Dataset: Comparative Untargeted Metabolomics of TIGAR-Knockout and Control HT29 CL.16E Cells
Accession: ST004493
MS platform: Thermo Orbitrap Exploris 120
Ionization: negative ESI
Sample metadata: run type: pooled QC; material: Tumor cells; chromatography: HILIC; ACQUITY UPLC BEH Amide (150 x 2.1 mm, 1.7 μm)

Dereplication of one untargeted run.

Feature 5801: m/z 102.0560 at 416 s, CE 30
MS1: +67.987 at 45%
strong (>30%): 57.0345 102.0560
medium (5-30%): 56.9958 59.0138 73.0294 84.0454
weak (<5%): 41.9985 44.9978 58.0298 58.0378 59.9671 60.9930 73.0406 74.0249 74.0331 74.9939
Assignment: Ion formula C4H8NO2-; adduct and structure open. (p = 1.00).
Annotated peaks: 102.0560: C4H8NO2- precursor; 84.0454: C4H6NO- (loss of H2O); 74.0249: C2H4NO2- (loss of C2H4); 73.0294: C3H5O2- (loss of CH3N); 59.0138: C2H3O2- (loss of C2H5N); 58.0298: C2H4NO- (loss of C2H4O); 57.0345: C3H5O- (loss of CH3NO); 41.9985: CNO- (loss of C3H8O)

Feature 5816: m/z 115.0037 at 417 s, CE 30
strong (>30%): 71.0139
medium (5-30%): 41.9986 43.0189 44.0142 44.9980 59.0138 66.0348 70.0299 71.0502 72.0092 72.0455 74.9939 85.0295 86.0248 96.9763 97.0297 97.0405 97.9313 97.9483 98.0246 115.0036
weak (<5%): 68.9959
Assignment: Ion formula C4H3O4-; adduct and structure open. (p = 1.00).
Annotated peaks: 115.0036: C4H3O4- precursor; 71.0139: C3H3O2- (loss of CO2); 59.0138: C2H3O2- (loss of C2O2); 44.9980: CHO2- (loss of C3H2O2); 43.0189: C2H3O- (loss of C2O3)

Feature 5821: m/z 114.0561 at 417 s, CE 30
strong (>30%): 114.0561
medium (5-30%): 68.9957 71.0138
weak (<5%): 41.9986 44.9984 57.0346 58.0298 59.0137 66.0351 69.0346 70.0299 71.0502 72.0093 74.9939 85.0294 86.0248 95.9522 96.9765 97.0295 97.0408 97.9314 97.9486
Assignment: Ion formula C5H8NO2-; adduct and structure open. (p = 1.00).
Annotated peaks: 114.0561: C5H8NO2- precursor; 97.0295: C5H5O2- (loss of NH3); 86.0248: C3H4NO2- (loss of C2H4); 85.0294: C4H5O2- (loss of CH3N); 72.0093: C2H2NO2- (loss of C3H6); 71.0502: C4H7O- (loss of HNCO); 71.0138: C3H3O2- (loss of C2H5N); 70.0299: C3H4NO- (loss of C2H4O); 69.0346: C4H5O- (loss of CH3NO); 66.0351: C4H4N- (loss of CH4O2); 59.0137: C2H3O2- (loss of C3H5N); 58.0298: C2H4NO- (loss of C3H4O); 57.0346: C3H5O- (loss of C2H3NO); 44.9984: CHO2- (loss of C4H7N); 41.9986: CNO- (loss of C4H8O)

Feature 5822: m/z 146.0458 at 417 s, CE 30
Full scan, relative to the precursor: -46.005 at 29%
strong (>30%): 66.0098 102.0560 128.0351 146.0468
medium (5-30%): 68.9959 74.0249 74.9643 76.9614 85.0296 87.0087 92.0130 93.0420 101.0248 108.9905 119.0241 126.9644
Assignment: Ion formula C5H8NO4-; adduct and structure open. (p = 1.00).
Annotated peaks: 146.0468: C5H8NO4- precursor; 128.0351: C5H6NO3- (loss of H2O); 102.0560: C4H8NO2- (loss of CO2); 101.0248: C4H5O3- (loss of CH3NO); 87.0087: C3H3O3- (loss of C2H5NO); 85.0296: C4H5O2- (loss of CH3NO2); 74.0249: C2H4NO2- (loss of C3H4O2)

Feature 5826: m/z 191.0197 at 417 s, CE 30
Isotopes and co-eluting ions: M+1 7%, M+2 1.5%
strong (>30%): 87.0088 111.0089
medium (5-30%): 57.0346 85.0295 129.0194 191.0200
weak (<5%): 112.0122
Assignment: C6H8O7, seen as [M-H]-. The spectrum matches Citric acid, O=C(O)CC(O)(CC(=O)O)C(=O)O (MSI level 2). Compound class: Organic acids and derivatives / Carboxylic acids and derivatives.
Annotated peaks: 191.0200: C6H7O7- precursor; 129.0194: C5H5O4- (loss of CH2O3); 111.0089: C5H3O3- (loss of CH4O4); 87.0088: C3H3O3-; 85.0295: C4H5O2-; 57.0346: C3H5O-

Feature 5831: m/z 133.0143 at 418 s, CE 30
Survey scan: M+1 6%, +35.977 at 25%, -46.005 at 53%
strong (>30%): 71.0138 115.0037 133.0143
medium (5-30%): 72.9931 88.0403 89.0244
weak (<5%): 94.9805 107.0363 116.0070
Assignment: C4H6O5, seen as [M-H]-. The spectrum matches Malic acid, OC(=O)CC(O)C(=O)O (MSI level 2).
Annotated peaks: 133.0143: C4H5O5- precursor; 115.0037: C4H3O4- (loss of H2O); 89.0244: C3H5O3- (loss of CO2); 72.9931: C2HO3- (loss of C2H4O2); 71.0138: C3H3O2- (loss of CH2O3)

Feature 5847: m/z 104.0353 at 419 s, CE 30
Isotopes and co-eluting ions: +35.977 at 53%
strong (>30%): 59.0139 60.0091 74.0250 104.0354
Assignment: C3H6NO3-; most likely C3H7NO3 as [M-H]-. No structure assigned. (p = 0.98).
Ranked candidates for C3H7NO3 [M-H]-: 2-nitro-1-propanol, CC(CO)[N+](=O)[O-]: 0.15; SERINE, NC(CO)C(=O)O: 0.10; 3-Nitropropanol, O=[N+]([O-])CCCO: 0.03; N,N-bis(hydroxymethyl)formamide, O=CN(CO)CO: 0.03; not listed: 0.69
Annotated peaks: 104.0354: C3H6NO3- precursor; 74.0250: C2H4NO2- (loss of CH2O); 60.0091: CH2NO2- (loss of C2H4O); 59.0139: C2H3O2- (loss of CH3NO)

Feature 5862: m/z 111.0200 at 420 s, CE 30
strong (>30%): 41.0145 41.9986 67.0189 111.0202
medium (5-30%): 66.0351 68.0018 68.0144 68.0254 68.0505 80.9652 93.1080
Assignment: C4H3N2O2-; most likely C4H4N2O2 as [M-H]-. No structure assigned. (p = 0.96).
Ranked candidates for C4H4N2O2 [M-H]-: Uracil, O=c1cc[nH]c(=O)[nH]1: 0.24; 5-methylimidazole-2,4-dione, CC1=NC(=O)NC1=O: 0.08; 2-methyl-1H-imidazole-4,5-dione, CC1=NC(=O)C(=O)N1: 0.03; not listed: 0.65
Annotated peaks: 111.0202: C4H3N2O2- precursor; 68.0144: C3H2NO- (loss of HNCO); 68.0018: C2N2O-•; 41.9986: CNO- (loss of C3H3NO)

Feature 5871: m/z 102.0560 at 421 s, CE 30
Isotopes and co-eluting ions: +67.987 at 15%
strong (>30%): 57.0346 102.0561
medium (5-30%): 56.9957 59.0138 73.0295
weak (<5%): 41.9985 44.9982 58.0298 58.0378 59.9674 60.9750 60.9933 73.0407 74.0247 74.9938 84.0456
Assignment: Ion formula C4H8NO2-; adduct and structure open. (p = 1.00).
Annotated peaks: 102.0561: C4H8NO2- precursor; 84.0456: C4H6NO- (loss of H2O); 74.0247: C2H4NO2- (loss of C2H4); 73.0295: C3H5O2- (loss of CH3N); 59.0138: C2H3O2- (loss of C2H5N); 58.0298: C2H4NO- (loss of C2H4O); 57.0346: C3H5O- (loss of CH3NO); 41.9985: CNO- (loss of C3H8O)

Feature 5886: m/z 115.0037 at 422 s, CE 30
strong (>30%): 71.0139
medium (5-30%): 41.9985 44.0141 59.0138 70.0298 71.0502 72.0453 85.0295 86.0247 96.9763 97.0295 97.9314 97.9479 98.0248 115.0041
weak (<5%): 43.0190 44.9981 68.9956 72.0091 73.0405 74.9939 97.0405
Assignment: Ion formula C4H3O4-; adduct and structure open. (p = 1.00).
Annotated peaks: 115.0041: C4H3O4- precursor; 71.0139: C3H3O2- (loss of CO2); 59.0138: C2H3O2- (loss of C2O2); 44.9981: CHO2- (loss of C3H2O2)

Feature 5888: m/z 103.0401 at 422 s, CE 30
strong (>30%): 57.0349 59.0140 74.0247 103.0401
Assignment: Ion formula C4H7O3-; adduct and structure open. (p = 1.00).
Annotated peaks: 103.0401: C4H7O3- precursor; 59.0140: C2H3O2- (loss of C2H4O); 57.0349: C3H5O- (loss of CH2O2)

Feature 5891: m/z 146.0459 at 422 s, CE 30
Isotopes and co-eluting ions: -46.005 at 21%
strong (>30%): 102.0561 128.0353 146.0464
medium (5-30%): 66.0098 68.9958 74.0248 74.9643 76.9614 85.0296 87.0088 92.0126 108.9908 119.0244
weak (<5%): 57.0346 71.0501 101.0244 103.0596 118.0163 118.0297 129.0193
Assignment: Ion formula C5H8NO4-; adduct and structure open. (p = 1.00).
Annotated peaks: 146.0464: C5H8NO4- precursor; 129.0193: C5H5O4- (loss of NH3); 128.0353: C5H6NO3- (loss of H2O); 102.0561: C4H8NO2- (loss of CO2); 87.0088: C3H3O3- (loss of C2H5NO); 85.0296: C4H5O2- (loss of CH3NO2); 74.0248: C2H4NO2- (loss of C3H4O2); 57.0346: C3H5O- (loss of C2H3NO3)

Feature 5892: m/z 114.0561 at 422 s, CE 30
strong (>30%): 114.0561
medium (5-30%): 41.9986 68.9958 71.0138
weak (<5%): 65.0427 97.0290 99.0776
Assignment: Ion formula C5H8NO2-; adduct and structure open. (p = 1.00).
Annotated peaks: 114.0561: C5H8NO2- precursor; 97.0290: C5H5O2- (loss of NH3); 71.0138: C3H3O2- (loss of C2H5N); 41.9986: CNO- (loss of C4H8O)

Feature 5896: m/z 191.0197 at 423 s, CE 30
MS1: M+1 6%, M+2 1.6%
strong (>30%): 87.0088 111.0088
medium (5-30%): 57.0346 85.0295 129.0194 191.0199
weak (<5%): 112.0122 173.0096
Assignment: [M-H]- of Citric acid (C6H8O7); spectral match. O=C(O)C(O)(CC(=O)O)CC(=O)O.
Annotated peaks: 191.0199: C6H7O7- precursor; 173.0096: C6H5O6- (loss of H2O); 129.0194: C5H5O4- (loss of CH2O3); 111.0088: C5H3O3- (loss of CH4O4); 87.0088: C3H3O3-; 85.0295: C4H5O2-; 57.0346: C3H5O-

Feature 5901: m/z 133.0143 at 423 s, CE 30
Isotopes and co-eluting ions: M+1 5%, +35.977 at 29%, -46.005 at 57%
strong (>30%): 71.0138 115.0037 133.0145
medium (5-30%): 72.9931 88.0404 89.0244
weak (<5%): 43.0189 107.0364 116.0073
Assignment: [M-H]- of Malic acid (C4H6O5); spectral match. O=C(O)CC(O)C(=O)O. Belongs to Hydroxy acids and derivatives.
Annotated peaks: 133.0145: C4H5O5- precursor; 115.0037: C4H3O4- (loss of H2O); 89.0244: C3H5O3- (loss of CO2); 72.9931: C2HO3- (loss of C2H4O2); 71.0138: C3H3O2- (loss of CH2O3); 43.0189: C2H3O- (loss of C2H2O4)

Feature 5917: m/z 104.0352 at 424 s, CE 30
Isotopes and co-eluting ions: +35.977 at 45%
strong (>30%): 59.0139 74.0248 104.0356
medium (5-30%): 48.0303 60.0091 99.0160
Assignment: C3H6NO3-; most likely C3H7NO3 as [M-H]-. No structure assigned. (p = 0.93).
Ranked candidates for C3H7NO3 [M-H]-: SERINE, NC(CO)C(=O)O: 0.24; N,2-dihydroxy-N-methylacetamide, CN(O)C(=O)CO (in silico): 0.10; 3-(hydroxyamino)propanoic acid, O=C(O)CCNO: 0.03; not listed: 0.63
Annotated peaks: 104.0356: C3H6NO3- precursor; 74.0248: C2H4NO2- (loss of CH2O); 60.0091: CH2NO2- (loss of C2H4O); 59.0139: C2H3O2- (loss of CH3NO)

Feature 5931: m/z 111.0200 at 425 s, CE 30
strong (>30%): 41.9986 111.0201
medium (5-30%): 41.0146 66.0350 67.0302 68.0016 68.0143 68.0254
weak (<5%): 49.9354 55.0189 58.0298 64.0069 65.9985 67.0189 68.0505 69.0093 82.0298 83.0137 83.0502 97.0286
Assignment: C4H3N2O2-; most likely C4H4N2O2 as [M-H]-. No structure assigned. (p = 0.99).
Ranked candidates for C4H4N2O2 [M-H]-: Uracil, O=c1cc[nH]c(=O)[nH]1: 0.23; 5-methylimidazole-2,4-dione, CC1=NC(=O)NC1=O: 0.08; not listed: 0.69
Annotated peaks: 111.0201: C4H3N2O2- precursor; 69.0093: C2HN2O- (loss of C2H2O); 68.0143: C3H2NO- (loss of HNCO); 68.0016: C2N2O-•; 67.0302: C3H3N2- (loss of CO2); 65.9985: C3NO- (loss of CH3NO); 55.0189: C3H3O- (loss of CN2O); 41.9986: CNO- (loss of C3H3NO)

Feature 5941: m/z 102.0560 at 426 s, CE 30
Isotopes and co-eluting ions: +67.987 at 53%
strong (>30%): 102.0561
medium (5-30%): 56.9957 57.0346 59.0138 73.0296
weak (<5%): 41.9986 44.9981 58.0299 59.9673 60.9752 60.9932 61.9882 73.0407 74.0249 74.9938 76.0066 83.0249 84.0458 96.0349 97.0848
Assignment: C4H8NO2-; most likely C4H9NO2 as [M-H]-. No structure assigned. (p = 0.97).
Ranked candidates for C4H9NO2 [M-H]-: gamma-Aminobutyric acid, NCCCC(=O)O: 0.15; 2-hydroxybutanamide, CCC(O)C(N)=O: 0.06; not listed: 0.79
Annotated peaks: 102.0561: C4H8NO2- precursor; 84.0458: C4H6NO- (loss of H2O); 74.0249: C2H4NO2- (loss of C2H4); 73.0296: C3H5O2- (loss of CH3N); 59.0138: C2H3O2- (loss of C2H5N); 58.0299: C2H4NO- (loss of C2H4O); 57.0346: C3H5O- (loss of CH3NO); 44.9981: CHO2- (loss of C3H7N); 41.9986: CNO- (loss of C3H8O)

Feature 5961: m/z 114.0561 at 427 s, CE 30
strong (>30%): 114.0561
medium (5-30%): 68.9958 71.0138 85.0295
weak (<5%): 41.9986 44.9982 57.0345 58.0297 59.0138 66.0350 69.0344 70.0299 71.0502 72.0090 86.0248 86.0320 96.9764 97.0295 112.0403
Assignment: Ion formula C5H8NO2-; adduct and structure open. (p = 1.00).
Annotated peaks: 114.0561: C5H8NO2- precursor; 97.0295: C5H5O2- (loss of NH3); 86.0248: C3H4NO2- (loss of C2H4); 85.0295: C4H5O2- (loss of CH3N); 72.0090: C2H2NO2- (loss of C3H6); 71.0502: C4H7O- (loss of HNCO); 71.0138: C3H3O2- (loss of C2H5N); 70.0299: C3H4NO- (loss of C2H4O); 69.0344: C4H5O- (loss of CH3NO); 66.0350: C4H4N- (loss of CH4O2); 59.0138: C2H3O2- (loss of C3H5N); 58.0297: C2H4NO- (loss of C3H4O); 57.0345: C3H5O- (loss of C2H3NO); 44.9982: CHO2- (loss of C4H7N); 41.9986: CNO- (loss of C4H8O)

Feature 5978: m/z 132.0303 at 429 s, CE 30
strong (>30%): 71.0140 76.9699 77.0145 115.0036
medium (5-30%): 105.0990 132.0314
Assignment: Ion formula C4H6NO4-; adduct and structure open. (p = 1.00).
Annotated peaks: 132.0314: C4H6NO4- precursor; 115.0036: C4H3O4- (loss of NH3); 71.0140: C3H3O2- (loss of CH3NO2)

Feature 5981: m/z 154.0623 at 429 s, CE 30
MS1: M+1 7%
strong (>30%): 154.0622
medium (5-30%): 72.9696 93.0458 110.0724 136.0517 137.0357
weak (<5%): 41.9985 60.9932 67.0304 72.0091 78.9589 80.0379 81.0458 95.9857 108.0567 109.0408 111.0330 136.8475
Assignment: Neutral formula C6H9N3O2 ([M-H]-); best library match histidine, SMILES c1(CC(N)C(=O)O)cnc[nH]1. Regioisomers cannot be ruled out by MS2. Compound class: Organic acids and derivatives / Carboxylic acids and derivatives.
Annotated peaks: 154.0622: C6H8N3O2- precursor; 137.0357: C6H5N2O2- (loss of NH3); 136.0517: C6H6N3O- (loss of H2O); 110.0724: C5H8N3- (loss of CO2); 109.0408: C5H5N2O- (loss of CH3NO); 108.0567: C5H6N3- (loss of CH2O2); 93.0458: C5H5N2- (loss of CH3NO2); 81.0458: C4H5N2- (loss of C2H3NO2); 72.0091: C2H2NO2- (loss of C4H6N2); 67.0304: C3H3N2- (loss of C3H5NO2); 41.9985: CNO-

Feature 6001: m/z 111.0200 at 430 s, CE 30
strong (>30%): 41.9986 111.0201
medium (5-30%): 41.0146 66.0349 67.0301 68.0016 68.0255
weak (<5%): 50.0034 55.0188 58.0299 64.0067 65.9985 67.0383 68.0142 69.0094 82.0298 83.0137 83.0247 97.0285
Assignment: C4H3N2O2-; most likely C4H4N2O2 as [M-H]-. No structure assigned. (p = 0.99).
Ranked candidates for C4H4N2O2 [M-H]-: Uracil, O=c1cc[nH]c(=O)[nH]1: 0.23; 5-methylimidazole-2,4-dione, CC1=NC(=O)NC1=O: 0.08; not listed: 0.69
Annotated peaks: 111.0201: C4H3N2O2- precursor; 83.0247: C3H3N2O- (loss of CO); 69.0094: C2HN2O- (loss of C2H2O); 68.0142: C3H2NO- (loss of HNCO); 68.0016: C2N2O-•; 67.0301: C3H3N2- (loss of CO2); 65.9985: C3NO- (loss of CH3NO); 41.9986: CNO- (loss of C3H3NO)

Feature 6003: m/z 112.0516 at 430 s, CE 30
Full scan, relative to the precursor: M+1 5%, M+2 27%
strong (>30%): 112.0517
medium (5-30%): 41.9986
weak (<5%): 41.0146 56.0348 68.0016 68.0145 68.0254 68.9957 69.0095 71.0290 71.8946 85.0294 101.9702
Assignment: C4H6N3O-; most likely C4H7N3O as [M-H]-. No structure assigned. (p = 0.98).
Ranked candidates for C4H7N3O [M-H]-: Creatinine, CN1CC(=O)NC1=N: 0.10; not listed: 0.90
Annotated peaks: 112.0517: C4H6N3O- precursor; 69.0095: C2HN2O- (loss of C2H5N); 68.0145: C3H2NO- (loss of CH4N2); 68.0016: C2N2O-•; 41.9986: CNO- (loss of C3H6N2)

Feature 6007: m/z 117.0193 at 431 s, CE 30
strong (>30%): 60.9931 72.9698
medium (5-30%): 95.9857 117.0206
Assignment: Ion formula C4H5O4-; adduct and structure open. (p = 1.00).
Annotated peaks: 117.0206: C4H5O4- precursor; 60.9931: CHO3- (loss of C3H4O)

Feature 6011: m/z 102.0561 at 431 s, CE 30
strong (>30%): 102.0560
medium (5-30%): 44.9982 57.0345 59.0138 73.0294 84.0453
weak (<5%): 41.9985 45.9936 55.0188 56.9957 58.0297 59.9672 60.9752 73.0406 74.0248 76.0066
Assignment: Ion formula C4H8NO2-; adduct and structure open. (p = 1.00).
Annotated peaks: 102.0560: C4H8NO2- precursor; 84.0453: C4H6NO- (loss of H2O); 74.0248: C2H4NO2- (loss of C2H4); 73.0294: C3H5O2- (loss of CH3N); 59.0138: C2H3O2- (loss of C2H5N); 58.0297: C2H4NO- (loss of C2H4O); 57.0345: C3H5O- (loss of CH3NO); 55.0188: C3H3O- (loss of CH5NO); 44.9982: CHO2- (loss of C3H7N); 41.9985: CNO- (loss of C3H8O)
